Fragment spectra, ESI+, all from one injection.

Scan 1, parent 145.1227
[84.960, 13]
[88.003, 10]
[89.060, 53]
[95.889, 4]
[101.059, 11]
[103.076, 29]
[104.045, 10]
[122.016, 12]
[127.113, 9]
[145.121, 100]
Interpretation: C8H17O2+; most likely C8H16O2 as [M+H]+. No structure assigned. Class: Fatty Acyls. Confidence 0.96. Retention 4.8 min.
Ranked candidates for C8H16O2 [M+H]+: octanoate, CCCCCCCC(=O)O 0.46; 6-Methylheptanoic acid, CC(C)CCCCC(=O)O 0.09; Methyl heptanoate, CCCCCCC(=O)OC 0.05; 2-Methylheptanoic acid, CCCCCC(C)C(=O)O 0.04; 5-Methylheptanoic acid, CCC(C)CCCC(=O)O 0.04; not listed 0.32
Annotated peaks: 101.059 C5H9O2+ (C3H8 lost); 103.076 C5H11O2+ (C3H6 lost); 127.113 C8H15O+ (H2O lost); 145.121 C8H17O2+ (precursor)

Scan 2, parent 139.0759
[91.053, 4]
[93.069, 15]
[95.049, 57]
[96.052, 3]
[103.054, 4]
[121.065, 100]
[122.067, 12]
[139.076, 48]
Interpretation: The ion is C8H11O2+. Confidence 1.00. Retention 2.9 min.
Annotated peaks: 91.053 C7H7+ (CH4O2 lost); 93.069 C7H9+ (CH2O2 lost); 95.049 C6H7O+ (C2H4O lost); 121.065 C8H9O+ (H2O lost); 139.076 C8H11O2+ (precursor)

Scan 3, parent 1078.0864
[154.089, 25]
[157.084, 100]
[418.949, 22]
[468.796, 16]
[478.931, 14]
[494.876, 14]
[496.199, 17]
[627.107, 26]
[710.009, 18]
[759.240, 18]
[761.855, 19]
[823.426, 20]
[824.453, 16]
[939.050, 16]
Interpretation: Unassigned. Retention 3.5 min.

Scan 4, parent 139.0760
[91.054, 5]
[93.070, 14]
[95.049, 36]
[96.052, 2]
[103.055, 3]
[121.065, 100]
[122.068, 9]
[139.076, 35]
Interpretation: C8H11O2+; most likely C8H10O2 as [M+H]+. No structure assigned. Confidence 0.97. Retention 2.9 min.
Annotated peaks: 91.054 C7H7+ (CH4O2 lost); 93.070 C7H9+ (CH2O2 lost); 95.049 C6H7O+ (C2H4O lost); 121.065 C8H9O+ (H2O lost); 139.076 C8H11O2+ (precursor)

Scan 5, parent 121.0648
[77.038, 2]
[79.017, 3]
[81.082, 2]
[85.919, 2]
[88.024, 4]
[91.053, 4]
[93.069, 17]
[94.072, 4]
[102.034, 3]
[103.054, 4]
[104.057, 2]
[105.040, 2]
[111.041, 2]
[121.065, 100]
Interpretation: The ion is C8H9O+. Confidence 1.00. Retention 2.8 min.
Annotated peaks: 77.038 C6H5+ (C2H4O lost); 79.017 C5H3O+ (C3H6 lost); 91.053 C7H7+ (CH2O lost); 93.069 C7H9+ (CO lost); 103.054 C8H7+ (H2O lost); 121.065 C8H9O+ (precursor)

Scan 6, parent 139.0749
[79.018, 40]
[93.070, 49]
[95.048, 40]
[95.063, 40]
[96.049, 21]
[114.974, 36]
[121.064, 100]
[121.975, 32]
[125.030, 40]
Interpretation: C8H11O2+; most likely C8H10O2 as [M+H]+. No structure assigned. Confidence 0.95. Retention 4.1 min.
Ranked candidates for C8H10O2 [M+H]+: Anisyl alcohol, COc1ccc(CO)cc1 0.13; not listed 0.87
Annotated peaks: 79.018 C5H3O+ (C3H8O lost); 93.070 C7H9+ (CH2O2 lost); 95.048 C6H7O+ (C2H4O lost); 121.064 C8H9O+ (H2O lost)

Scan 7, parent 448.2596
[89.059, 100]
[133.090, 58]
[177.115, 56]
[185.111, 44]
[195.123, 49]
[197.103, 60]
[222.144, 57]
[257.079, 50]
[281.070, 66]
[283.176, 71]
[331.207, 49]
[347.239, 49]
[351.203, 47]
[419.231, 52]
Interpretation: No confident match or formula. Retention 3.4 min.

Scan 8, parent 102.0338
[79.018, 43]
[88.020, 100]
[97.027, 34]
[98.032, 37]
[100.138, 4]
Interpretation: Not annotated. Retention 4.7 min.

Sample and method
Study organism: Homo sapiens
Instrument: maXis
Material: personal beauty product
Method: UPLC-Q-TOF maXis positive mode
Dataset: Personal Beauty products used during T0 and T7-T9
